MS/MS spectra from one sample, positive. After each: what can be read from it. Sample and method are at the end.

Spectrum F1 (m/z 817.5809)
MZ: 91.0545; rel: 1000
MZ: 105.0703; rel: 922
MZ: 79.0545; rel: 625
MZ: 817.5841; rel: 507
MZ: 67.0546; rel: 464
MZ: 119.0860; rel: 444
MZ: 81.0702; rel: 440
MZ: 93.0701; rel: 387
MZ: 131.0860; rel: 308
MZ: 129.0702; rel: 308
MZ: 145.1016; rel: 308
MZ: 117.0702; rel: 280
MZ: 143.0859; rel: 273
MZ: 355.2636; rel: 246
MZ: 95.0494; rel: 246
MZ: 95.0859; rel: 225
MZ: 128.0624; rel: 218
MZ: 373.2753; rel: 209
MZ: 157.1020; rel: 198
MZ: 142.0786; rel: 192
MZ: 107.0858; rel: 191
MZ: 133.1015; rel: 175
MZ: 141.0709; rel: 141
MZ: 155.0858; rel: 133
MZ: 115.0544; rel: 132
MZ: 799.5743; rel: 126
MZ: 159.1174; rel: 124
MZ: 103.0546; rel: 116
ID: The ion is C48H81O10+. Retention 1.6 min. CE 53.
Structure candidates for C24H40O5 [2M+H]+, most likely first: cholic acid, CC(CCC(=O)O)C1CCC2C3C(O)CC4CC(O)CCC4(C)C3CC(O)C12C 0.17; 1,3,12-Trihydroxycholan-24-oic acid, CC(CCC(=O)O)C1CCC2C3CCC4CC(O)CC(O)C4(C)C3CC(O)C12C 0.11; 6a,12a-Dihydroxylithocholic acid, CC(CCC(=O)O)C1CCC2C3CC(O)C4CC(O)CCC4(C)C3CC(O)C12C 0.08; Cygnocholic acid, CC(CCC(=O)O)C1CC(O)C2C3C(O)CC4CC(O)CCC4(C)C3CCC12C 0.07; 1beta,3alpha,7alpha-Trihydroxy-5beta-cholan-24-oic Acid, CC(CCC(=O)O)C1CCC2C3C(O)CC4CC(O)CC(O)C4(C)C3CCC12C 0.07; none of these 0.50

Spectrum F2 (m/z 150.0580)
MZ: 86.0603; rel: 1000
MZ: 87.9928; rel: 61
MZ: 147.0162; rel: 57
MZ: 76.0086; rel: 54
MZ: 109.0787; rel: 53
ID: The ion is C5H12NO2S+. Retention 2.6 min. CE 53.

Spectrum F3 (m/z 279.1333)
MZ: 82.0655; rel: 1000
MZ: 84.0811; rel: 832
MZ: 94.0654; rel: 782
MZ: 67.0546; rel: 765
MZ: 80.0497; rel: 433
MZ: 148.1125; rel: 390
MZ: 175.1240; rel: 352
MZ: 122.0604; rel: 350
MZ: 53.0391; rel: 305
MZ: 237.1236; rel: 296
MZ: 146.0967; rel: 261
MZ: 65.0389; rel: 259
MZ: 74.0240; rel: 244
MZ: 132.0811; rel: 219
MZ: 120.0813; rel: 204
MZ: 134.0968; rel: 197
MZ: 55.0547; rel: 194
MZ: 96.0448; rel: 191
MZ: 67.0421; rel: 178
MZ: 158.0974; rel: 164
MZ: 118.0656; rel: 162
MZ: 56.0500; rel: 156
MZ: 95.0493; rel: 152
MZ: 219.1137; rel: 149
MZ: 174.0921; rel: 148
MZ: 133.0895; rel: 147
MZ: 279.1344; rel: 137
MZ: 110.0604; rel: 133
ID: The ion is C14H19N2O4+. This ion alone may not settle the call. Retention 1.7 min. CE 53.

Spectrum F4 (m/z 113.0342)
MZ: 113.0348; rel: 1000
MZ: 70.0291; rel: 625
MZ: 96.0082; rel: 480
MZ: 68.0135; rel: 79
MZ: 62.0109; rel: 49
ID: Likely formula C4H4N2O2 ([M+H]+, ion C4H5N2O2+). Retention 2.0 min. CE 53.
Structure candidates for C4H4N2O2 [M+H]+, most likely first: Uracil, O=c1cc[nH]c(=O)[nH]1 0.08; 4-iminooxazin-3-one, N=c1cco[nH]c1=O 0.07; none of these 0.85

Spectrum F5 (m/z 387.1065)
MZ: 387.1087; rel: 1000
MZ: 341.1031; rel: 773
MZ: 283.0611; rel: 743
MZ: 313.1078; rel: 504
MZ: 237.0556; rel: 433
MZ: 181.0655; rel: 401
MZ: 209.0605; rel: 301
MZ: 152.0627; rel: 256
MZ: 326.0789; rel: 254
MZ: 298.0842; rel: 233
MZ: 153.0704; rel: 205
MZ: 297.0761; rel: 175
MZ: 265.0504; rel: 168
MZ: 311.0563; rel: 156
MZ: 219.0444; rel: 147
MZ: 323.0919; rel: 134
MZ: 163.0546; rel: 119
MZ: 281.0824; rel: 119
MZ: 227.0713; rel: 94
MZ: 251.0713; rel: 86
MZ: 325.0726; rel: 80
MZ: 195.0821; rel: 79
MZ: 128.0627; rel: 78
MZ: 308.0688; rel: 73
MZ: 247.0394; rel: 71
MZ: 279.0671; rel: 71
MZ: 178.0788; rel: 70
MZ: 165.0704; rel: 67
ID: Likely formula C20H18O8 ([M+H]+, ion C20H19O8+). Retention 1.5 min. CE 53.

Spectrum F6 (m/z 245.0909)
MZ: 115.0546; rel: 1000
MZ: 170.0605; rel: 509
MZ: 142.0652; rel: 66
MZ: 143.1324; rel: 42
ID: Likely formula C13H12N2O3 ([M+H]+, ion C13H13N2O3+). Retention 2.1 min. CE 53.
Structure candidates for C13H12N2O3 [M+H]+, most likely first: 2-[3-(1H-indol-2-yl)prop-2-enoylamino]acetic acid, O=C(O)CNC(=O)C=Cc1cc2ccccc2[nH]1 0.21; Indolyl-3-acryloylglycine, O=C(O)CNC(=O)C=Cc1c[nH]c2ccccc12 0.18; none of these 0.61

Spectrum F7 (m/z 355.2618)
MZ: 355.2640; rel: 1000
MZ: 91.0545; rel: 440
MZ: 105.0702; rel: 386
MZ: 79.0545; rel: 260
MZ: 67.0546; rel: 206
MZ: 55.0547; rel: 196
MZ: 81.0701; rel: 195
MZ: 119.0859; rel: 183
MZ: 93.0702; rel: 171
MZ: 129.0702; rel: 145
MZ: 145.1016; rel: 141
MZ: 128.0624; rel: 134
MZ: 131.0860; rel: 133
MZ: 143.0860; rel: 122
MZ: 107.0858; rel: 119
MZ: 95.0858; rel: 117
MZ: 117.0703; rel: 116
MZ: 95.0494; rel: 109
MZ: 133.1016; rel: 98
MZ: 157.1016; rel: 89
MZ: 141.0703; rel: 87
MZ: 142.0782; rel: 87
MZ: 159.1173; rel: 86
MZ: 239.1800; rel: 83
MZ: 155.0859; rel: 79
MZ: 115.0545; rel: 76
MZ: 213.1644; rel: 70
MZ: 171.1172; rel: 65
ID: The ion is C24H35O2+. Likely class: Steroids and steroid derivatives. Co-elutes with F1, which gives this ion as a fragment: possibly formed in the source. Retention 1.6 min. CE 53.

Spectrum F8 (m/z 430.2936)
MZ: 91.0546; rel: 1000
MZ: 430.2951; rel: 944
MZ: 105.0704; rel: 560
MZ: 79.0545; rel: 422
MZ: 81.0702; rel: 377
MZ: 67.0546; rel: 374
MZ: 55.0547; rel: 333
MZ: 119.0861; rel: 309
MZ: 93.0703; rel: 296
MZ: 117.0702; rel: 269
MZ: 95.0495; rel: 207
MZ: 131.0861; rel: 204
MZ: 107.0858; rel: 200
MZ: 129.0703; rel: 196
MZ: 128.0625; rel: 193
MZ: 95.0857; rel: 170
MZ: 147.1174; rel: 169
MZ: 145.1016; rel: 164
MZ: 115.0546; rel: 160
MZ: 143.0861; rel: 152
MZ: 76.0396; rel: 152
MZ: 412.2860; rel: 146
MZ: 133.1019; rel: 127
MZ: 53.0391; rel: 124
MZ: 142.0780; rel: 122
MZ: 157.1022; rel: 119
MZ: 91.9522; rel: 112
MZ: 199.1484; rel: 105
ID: Fragments: 105.0704 C8H9+, 91.0546 C7H7+, 79.0545 C6H7+. Tentative composition C26H40NO4+. Retention 2.2 min. CE 53.

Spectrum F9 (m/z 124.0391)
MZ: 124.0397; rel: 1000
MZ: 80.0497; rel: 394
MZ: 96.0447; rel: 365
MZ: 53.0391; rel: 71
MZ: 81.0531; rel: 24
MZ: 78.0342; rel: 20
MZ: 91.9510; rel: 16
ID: The precursor loses CO (carbon monoxide) to 96.0447, CO2 (carbon dioxide) to 80.0497. Neutral formula C6H5NO2 ([M+H]+); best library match nicotinic acid, SMILES O=C(O)c1cccnc1. The isomer Isonicotinic acid (O=C(O)c1ccncc1) fits about as well. Belongs to Pyridines and derivatives. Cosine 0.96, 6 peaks. Retention 1.5 min. CE 53.

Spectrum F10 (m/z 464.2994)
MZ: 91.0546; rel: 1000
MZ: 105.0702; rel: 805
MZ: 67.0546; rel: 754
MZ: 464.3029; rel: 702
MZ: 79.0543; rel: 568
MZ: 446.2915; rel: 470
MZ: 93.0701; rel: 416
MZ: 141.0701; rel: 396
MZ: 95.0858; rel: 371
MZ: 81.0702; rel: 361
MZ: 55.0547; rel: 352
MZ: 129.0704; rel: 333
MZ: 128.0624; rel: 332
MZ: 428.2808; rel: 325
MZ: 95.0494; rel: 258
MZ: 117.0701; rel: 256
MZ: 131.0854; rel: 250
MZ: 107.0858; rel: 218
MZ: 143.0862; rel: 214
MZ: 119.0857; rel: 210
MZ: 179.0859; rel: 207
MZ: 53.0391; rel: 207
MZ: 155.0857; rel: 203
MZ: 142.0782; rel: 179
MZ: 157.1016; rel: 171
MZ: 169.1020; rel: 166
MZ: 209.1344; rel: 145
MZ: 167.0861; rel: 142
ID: The ion is C26H42NO6+. Retention 1.9 min. CE 53.

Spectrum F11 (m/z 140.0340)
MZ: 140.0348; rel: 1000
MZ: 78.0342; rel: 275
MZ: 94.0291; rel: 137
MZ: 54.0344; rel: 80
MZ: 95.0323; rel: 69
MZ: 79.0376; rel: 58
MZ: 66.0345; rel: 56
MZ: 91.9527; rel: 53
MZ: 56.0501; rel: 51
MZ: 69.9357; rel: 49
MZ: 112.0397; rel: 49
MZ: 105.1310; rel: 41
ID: Peaks explained: 112.0397 C5H6NO2+, 94.0291 C5H4NO+, 78.0342 C5H4N+, 66.0345 C4H4N+, 56.0501 C3H6N+, 54.0344 C3H4N+. The ion is C6H6NO3+. Retention 2.8 min. CE 53.

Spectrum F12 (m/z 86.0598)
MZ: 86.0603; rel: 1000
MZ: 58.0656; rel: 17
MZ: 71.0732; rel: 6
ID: The ion is C4H8NO+. Possibly formed in the source. Retention 2.7 min. CE 53.

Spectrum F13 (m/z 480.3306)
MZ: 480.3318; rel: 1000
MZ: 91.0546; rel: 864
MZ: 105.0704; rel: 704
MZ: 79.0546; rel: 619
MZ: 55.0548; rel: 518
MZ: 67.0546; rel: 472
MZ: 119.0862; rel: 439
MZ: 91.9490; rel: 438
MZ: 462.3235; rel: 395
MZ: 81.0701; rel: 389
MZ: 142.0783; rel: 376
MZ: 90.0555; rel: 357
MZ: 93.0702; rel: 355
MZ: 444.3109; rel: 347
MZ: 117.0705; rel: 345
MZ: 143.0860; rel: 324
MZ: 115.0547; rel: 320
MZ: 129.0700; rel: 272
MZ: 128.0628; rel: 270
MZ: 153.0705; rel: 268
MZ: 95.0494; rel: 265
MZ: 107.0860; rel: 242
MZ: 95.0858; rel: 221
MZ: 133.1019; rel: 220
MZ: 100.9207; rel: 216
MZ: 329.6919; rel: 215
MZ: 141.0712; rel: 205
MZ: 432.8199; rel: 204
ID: Fragment formulas: 119.0862 C9H11+, 105.0704 C8H9+, 91.0546 C7H7+, 79.0546 C6H7+, 67.0546 C5H7+, 55.0548 C4H7+. Likely formula C27H45NO6 ([M+H]+, ion C27H46NO6+). Likely class: Steroids and steroid derivatives. Retention 2.3 min. CE 53.

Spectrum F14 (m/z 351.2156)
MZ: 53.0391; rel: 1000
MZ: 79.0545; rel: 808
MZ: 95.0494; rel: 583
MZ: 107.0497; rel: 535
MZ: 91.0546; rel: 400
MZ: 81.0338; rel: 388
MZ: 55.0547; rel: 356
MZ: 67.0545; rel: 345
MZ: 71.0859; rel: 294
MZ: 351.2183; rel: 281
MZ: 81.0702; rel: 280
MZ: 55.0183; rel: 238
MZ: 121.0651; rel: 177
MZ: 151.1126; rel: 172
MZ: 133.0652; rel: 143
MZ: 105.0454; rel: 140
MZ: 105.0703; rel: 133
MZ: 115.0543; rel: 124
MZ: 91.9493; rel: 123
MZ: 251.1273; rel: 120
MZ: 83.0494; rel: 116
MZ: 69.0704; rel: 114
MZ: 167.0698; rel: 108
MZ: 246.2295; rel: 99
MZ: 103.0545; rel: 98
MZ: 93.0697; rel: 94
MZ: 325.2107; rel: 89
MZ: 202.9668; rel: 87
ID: The ion is C20H31O5+. Retention 1.5 min. CE 53.

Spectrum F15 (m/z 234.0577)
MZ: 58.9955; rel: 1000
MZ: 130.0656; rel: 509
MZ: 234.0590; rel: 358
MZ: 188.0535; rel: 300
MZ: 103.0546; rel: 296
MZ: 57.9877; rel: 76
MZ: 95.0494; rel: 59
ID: Assigned ions: 188.0535 C11H10NS+, 130.0656 C9H8N+, 103.0546 C8H7+, 95.0494 C6H7O+, 58.9955 C2H3S+. The ion is C12H12NO2S+. Retention 1.4 min. CE 53.

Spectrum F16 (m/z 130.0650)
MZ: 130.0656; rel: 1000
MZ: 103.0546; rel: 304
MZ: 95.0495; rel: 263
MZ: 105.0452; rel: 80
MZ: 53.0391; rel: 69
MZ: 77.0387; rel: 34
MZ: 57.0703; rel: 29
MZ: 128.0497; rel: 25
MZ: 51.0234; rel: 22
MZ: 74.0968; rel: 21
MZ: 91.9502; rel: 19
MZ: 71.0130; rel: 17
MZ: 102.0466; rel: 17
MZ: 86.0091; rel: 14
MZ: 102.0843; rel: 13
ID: The ion is C9H8N+. May be an in-source fragment of F15. Retention 1.5 min. CE 53.

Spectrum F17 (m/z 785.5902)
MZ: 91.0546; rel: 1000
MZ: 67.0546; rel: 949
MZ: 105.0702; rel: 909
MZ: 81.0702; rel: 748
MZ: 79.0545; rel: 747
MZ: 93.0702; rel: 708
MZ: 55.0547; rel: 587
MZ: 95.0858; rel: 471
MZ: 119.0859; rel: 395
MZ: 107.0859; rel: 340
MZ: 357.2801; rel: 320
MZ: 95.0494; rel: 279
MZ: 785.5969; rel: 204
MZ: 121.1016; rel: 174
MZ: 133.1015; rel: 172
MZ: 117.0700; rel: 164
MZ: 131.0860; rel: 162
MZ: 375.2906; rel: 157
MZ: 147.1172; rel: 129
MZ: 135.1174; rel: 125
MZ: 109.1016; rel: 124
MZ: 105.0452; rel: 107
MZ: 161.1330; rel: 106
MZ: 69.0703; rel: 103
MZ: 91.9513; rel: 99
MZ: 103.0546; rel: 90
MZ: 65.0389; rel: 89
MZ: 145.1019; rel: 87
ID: Fragments: 91.0546 C7H7+, 67.0546 C5H7+. Tentative composition C48H81O8+. Retention 1.3 min. CE 53.
Structure candidates for C24H40O4 [2M+H]+, most likely first: Hyodeoxycholic acid, CC(CCC(=O)O)C1CCC2C3CC(O)C4CC(O)CCC4(C)C3CCC12C 0.10; ChenoDeoxyCholic acid, CC(CCC(=O)O)C1CCC2C3C(O)CC4CC(O)CCC4(C)C3CCC12C 0.09; CC(CCC(=O)O)C1CCC2C3CCC4CC(O)CCC4(C)C3C(O)CC12C 0.06; 3beta,4beta-Dihydroxy-5beta-cholan-24-oic acid, CC(CCC(=O)O)C1CCC2C3CCC4C(O)C(O)CCC4(C)C3CCC12C 0.04; none of these 0.71

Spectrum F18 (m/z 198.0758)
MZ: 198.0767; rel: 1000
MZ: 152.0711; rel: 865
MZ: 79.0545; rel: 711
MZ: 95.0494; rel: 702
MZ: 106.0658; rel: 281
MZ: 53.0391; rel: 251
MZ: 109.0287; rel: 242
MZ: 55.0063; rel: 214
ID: Peaks explained: 152.0711 C8H10NO2+, 79.0545 C6H7+. Likely formula C9H11NO4 ([M+H]+, ion C9H12NO4+). Retention 2.4 min. CE 53.
Structure candidates for C9H11NO4 [M+H]+, most likely first: dopa, NC(Cc1ccc(O)c(O)c1)C(=O)O 0.07; 2-(4-hydroxy-3,5-dimethyl-6-oxo-1H-pyridin-2-yl)acetic acid, Cc1c(O)nc(CC(=O)O)c(C)c1O 0.05; CC=C1C=C(C(=O)O)NC(C(=O)O)C1 (in silico) 0.04; none of these 0.84

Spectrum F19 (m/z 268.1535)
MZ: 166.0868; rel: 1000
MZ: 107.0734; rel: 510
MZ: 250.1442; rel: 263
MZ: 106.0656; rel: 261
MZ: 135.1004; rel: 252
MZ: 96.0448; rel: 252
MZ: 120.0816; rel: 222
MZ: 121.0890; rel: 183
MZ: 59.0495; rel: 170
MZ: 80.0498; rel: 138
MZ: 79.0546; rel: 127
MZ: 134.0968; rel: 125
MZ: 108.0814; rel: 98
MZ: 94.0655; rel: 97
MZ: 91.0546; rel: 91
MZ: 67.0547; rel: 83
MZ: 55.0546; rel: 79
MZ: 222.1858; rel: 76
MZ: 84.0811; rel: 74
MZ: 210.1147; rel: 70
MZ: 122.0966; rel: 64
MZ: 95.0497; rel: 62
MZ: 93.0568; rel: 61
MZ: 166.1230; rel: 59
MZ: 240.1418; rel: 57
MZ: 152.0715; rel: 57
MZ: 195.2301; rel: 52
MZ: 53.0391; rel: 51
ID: Assigned ions: 250.1442 C14H20NO3+, 166.0868 C9H12NO2+, 120.0816 C8H10N+, 106.0656 C7H8N+, 96.0448 C5H6NO+, 59.0495 C3H7O+. Level 4: C14H21NO4 | [M+H]+. Retention 1.4 min. CE 53.

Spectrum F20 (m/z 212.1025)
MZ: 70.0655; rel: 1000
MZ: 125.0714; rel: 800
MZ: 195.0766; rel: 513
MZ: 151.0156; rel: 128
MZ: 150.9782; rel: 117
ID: Likely formula C9H13N3O3 ([M+H]+, ion C9H14N3O3+). Likely class: Carboxylic acids and derivatives. Retention 2.5 min. CE 53.
Structure candidates for C9H13N3O3 [M+H]+, most likely first: NC(=O)CC1NC(=O)C2CCCN2C1=O (in silico) 0.12; none of these 0.88

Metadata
Species: Rattus norvegicus
Instrument: Thermo Q Exactive Orbitrap
Sample metadata: material: serum; time: 3 weeks treatment; dose: 15 mg/kg/day; health: control (group housed); treatment: fluoxetine; group: Control
Study: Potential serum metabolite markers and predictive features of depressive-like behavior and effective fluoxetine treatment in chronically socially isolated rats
